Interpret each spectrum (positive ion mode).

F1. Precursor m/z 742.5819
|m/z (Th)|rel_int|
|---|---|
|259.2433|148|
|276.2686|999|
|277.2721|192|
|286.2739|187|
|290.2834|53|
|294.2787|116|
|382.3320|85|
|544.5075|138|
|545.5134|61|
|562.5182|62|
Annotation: Lipid HexCer 36:2;O3 (C42H79NO9, [M+H]+); chains and positions are not fixed. RT 542 s.
Peak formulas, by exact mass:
- m/z 562.5182 C36H68NO3+ (C6H12O6 lost)
- m/z 544.5075 C36H66NO2+ (C6H14O7 lost)
- m/z 382.3320 C23H44NO3+
- m/z 294.2787 C19H36NO+
- m/z 290.2834 C20H36N+
- m/z 286.2739 C17H36NO2+
- m/z 276.2686 C19H34N+

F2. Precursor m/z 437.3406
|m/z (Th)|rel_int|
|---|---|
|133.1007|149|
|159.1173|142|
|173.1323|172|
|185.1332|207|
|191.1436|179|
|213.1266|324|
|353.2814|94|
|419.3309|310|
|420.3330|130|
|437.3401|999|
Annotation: Ion C30H45O2+, likely [M+H]+ of C30H44O2; structure open. RT 495 s.
Peak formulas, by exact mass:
- m/z 437.3401 C30H45O2+ precursor
- m/z 419.3309 C30H43O+ (H2O lost)
- m/z 213.1266 C15H17O+
- m/z 191.1436 C13H19O+
- m/z 185.1332 C14H17+
- m/z 173.1323 C13H17+
- m/z 159.1173 C12H15+

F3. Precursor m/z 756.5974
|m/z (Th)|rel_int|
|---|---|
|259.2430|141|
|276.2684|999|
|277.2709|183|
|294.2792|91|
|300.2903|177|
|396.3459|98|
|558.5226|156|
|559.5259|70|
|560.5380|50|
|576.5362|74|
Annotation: Ion C43H82NO9+, likely [M+H]+ of C43H81NO9; structure open. Class: Sphingolipids. RT 556 s.
Peak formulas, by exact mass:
- m/z 576.5362 C37H70NO3+ (C6H12O6 lost)
- m/z 560.5380 C37H70NO2+ (C6H12O7 lost)
- m/z 558.5226 C37H68NO2+ (C6H14O7 lost)
- m/z 396.3459 C24H46NO3+
- m/z 300.2903 C18H38NO2+
- m/z 294.2792 C19H36NO+
- m/z 276.2684 C19H34N+
- m/z 259.2430 C19H31+

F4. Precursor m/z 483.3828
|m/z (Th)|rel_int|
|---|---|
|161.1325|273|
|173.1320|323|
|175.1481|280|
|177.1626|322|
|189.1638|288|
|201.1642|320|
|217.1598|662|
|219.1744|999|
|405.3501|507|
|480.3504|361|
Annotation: Ion C32H51O3+, likely [M+H]+ of C32H50O3; structure open. RT 509 s.
Peak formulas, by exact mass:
- m/z 405.3501 C30H45+ (C2H6O3 lost)
- m/z 219.1744 C15H23O+
- m/z 201.1642 C15H21+
- m/z 189.1638 C14H21+
- m/z 177.1626 C13H21+
- m/z 175.1481 C13H19+
- m/z 173.1320 C13H17+
- m/z 161.1325 C12H17+

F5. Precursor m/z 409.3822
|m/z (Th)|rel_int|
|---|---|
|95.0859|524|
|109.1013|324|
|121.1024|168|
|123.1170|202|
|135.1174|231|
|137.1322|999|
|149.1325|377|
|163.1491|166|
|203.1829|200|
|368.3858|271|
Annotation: The ion is C30H49+. RT 567 s.
Peak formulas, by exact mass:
- m/z 149.1325 C11H17+
- m/z 137.1322 C10H17+
- m/z 135.1174 C10H15+
- m/z 123.1170 C9H15+
- m/z 109.1013 C8H13+
- m/z 95.0859 C7H11+

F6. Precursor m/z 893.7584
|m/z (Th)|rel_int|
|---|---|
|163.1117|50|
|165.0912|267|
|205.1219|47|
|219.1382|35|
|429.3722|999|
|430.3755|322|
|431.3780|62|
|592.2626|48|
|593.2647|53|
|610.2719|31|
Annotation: The ion is C58H101O6+. RT 546 s.
Peak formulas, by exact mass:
- m/z 429.3722 C29H49O2+
- m/z 205.1219 C13H17O2+
- m/z 165.0912 C10H13O2+
- m/z 163.1117 C11H15O+

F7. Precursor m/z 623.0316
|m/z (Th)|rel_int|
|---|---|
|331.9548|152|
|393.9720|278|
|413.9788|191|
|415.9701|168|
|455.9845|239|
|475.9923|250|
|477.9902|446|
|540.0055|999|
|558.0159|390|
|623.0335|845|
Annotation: Not annotated. RT 559 s.

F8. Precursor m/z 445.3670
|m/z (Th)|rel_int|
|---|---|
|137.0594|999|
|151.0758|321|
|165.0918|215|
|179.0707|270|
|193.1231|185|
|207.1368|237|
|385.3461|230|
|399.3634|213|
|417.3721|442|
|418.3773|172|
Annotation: Tentative composition C29H49O3+. RT 525 s.
Peak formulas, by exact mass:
- m/z 417.3721 C28H49O2+ (CO lost)
- m/z 399.3634 C28H47O+ (CH2O2 lost)
- m/z 385.3461 C27H45O+ (C2H4O2 lost)
- m/z 207.1368 C13H19O2+
- m/z 193.1231 C12H17O2+
- m/z 179.0707 C10H11O3+
- m/z 165.0918 C10H13O2+
- m/z 151.0758 C9H11O2+
- m/z 137.0594 C8H9O2+

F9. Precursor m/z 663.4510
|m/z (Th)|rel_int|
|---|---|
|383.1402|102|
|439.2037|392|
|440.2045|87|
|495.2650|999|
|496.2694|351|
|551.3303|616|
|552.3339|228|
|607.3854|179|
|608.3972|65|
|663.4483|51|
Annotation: [M+H]+ of Tris(2,4-di-tert-butylphenyl)phosphate (C42H63O4P); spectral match. CC(C)(C)c1ccc(OP(=O)(Oc2ccc(C(C)(C)C)cc2C(C)(C)C)Oc2ccc(C(C)(C)C)cc2C(C)(C)C)c(C(C)(C)C)c1. RT 617 s.
Peak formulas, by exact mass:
- m/z 663.4483 C42H64O4P+ precursor
- m/z 551.3303 C34H48O4P+ (C8H16 lost)
- m/z 495.2650 C30H40O4P+ (C12H24 lost)
- m/z 439.2037 C26H32O4P+
- m/z 383.1402 C22H24O4P+

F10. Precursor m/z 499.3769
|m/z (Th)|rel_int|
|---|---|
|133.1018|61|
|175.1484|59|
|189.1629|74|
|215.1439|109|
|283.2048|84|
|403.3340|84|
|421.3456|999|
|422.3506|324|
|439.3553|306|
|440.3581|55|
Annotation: The ion is C32H51O4+. RT 496 s.
Peak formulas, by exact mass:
- m/z 439.3553 C30H47O2+ (C2H4O2 lost)
- m/z 421.3456 C30H45O+ (C2H6O3 lost)
- m/z 403.3340 C30H43+ (C2H8O4 lost)
- m/z 283.2048 C20H27O+
- m/z 215.1439 C15H19O+
- m/z 189.1629 C14H21+
- m/z 175.1484 C13H19+

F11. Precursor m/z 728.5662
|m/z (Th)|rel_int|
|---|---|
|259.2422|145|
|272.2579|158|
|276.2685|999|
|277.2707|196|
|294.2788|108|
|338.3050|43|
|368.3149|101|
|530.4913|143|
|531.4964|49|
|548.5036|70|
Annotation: Lipid HexCer 35:2;O3 (C41H77NO9, [M+H]+); chains and positions are not fixed. RT 527 s.
Peak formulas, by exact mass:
- m/z 548.5036 C35H66NO3+ (C6H12O6 lost)
- m/z 530.4913 C35H64NO2+ (C6H14O7 lost)
- m/z 368.3149 C22H42NO3+
- m/z 338.3050 C21H40NO2+
- m/z 294.2788 C19H36NO+
- m/z 276.2685 C19H34N+
- m/z 272.2579 C16H34NO2+
- m/z 259.2422 C19H31+

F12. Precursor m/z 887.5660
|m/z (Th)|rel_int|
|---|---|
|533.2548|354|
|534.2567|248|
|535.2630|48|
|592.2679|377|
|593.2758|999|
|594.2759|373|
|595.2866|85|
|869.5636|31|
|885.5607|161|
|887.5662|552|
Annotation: Ion C55H75N4O6+, likely [M+H]+ of C55H74N4O6; structure open. RT 612 s.
Peak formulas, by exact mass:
- m/z 593.2758 C35H37N4O5+
- m/z 592.2679 C37H38NO6+
- m/z 534.2567 C30H36N3O6+
- m/z 533.2548 C33H33N4O3+

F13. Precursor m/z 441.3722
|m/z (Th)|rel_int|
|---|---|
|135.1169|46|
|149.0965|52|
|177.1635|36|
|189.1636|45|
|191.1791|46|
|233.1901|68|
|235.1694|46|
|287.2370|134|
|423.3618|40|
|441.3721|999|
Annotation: C30H48O2, [M+H]+: 11-oxo-alpha-amyrin or an isomer (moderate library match). CC1CCC2(C)CCC3(C)C(=CC(=O)C4C5(C)CCC(O)C(C)(C)C5CCC43C)C2C1C. RT 489 s.
Peak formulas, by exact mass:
- m/z 441.3721 C30H49O2+ precursor
- m/z 423.3618 C30H47O+ (H2O lost)
- m/z 287.2370 C20H31O+ (C10H18O lost)
- m/z 235.1694 C15H23O2+
- m/z 233.1901 C16H25O+
- m/z 191.1791 C14H23+
- m/z 189.1636 C14H21+
- m/z 177.1635 C13H21+
- m/z 149.0965 C10H13O+
- m/z 135.1169 C10H15+

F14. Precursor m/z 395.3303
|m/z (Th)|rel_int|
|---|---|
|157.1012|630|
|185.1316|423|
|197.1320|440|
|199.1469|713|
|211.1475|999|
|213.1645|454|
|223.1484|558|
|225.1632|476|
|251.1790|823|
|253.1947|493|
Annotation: The ion is C28H43O+. Class: Steroids and steroid derivatives. RT 488 s.
Possible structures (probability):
- Cerevisterol, CC(C)C(C)C=CC(C)C1CCC2C3=CC(O)C4(O)CC(O)CCC4(C)C3CCC21C as [M+H-2H2O]+ (17%)
- ergosta-5,7,22,24(28)-tetraen-3beta-ol, C=C(C=CC(C)C1CCC2C3=CC=C4CC(O)CCC4(C)C3CCC21C)C(C)C as [M+H]+ (14%)
- 2beta,3beta,12alpha-trihydroxyergosta-7,22-diene, CC(C)C(C)C=CC(C)C1CCC2C3=CCC4CC(O)C(O)CC4(C)C3CC(O)C21C as [M+H-2H2O]+ (6%)
- none of these (63%)
Peak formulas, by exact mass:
- m/z 253.1947 C19H25+ (C9H18O lost)
- m/z 251.1790 C19H23+ (C9H20O lost)
- m/z 225.1632 C17H21+ (C11H22O lost)
- m/z 223.1484 C17H19+ (C11H24O lost)
- m/z 213.1645 C16H21+ (C12H22O lost)
- m/z 211.1475 C16H19+ (C12H24O lost)
- m/z 197.1320 C15H17+ (C13H26O lost)
- m/z 185.1316 C14H17+
- m/z 157.1012 C12H13+

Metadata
Organism: Atta texana
MS platform: maXis
Material: fungus garden
Setting: fungus garden layer D
Method: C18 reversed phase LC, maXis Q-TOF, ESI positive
Extract: dichloromethane-methanol (2:1)
Study: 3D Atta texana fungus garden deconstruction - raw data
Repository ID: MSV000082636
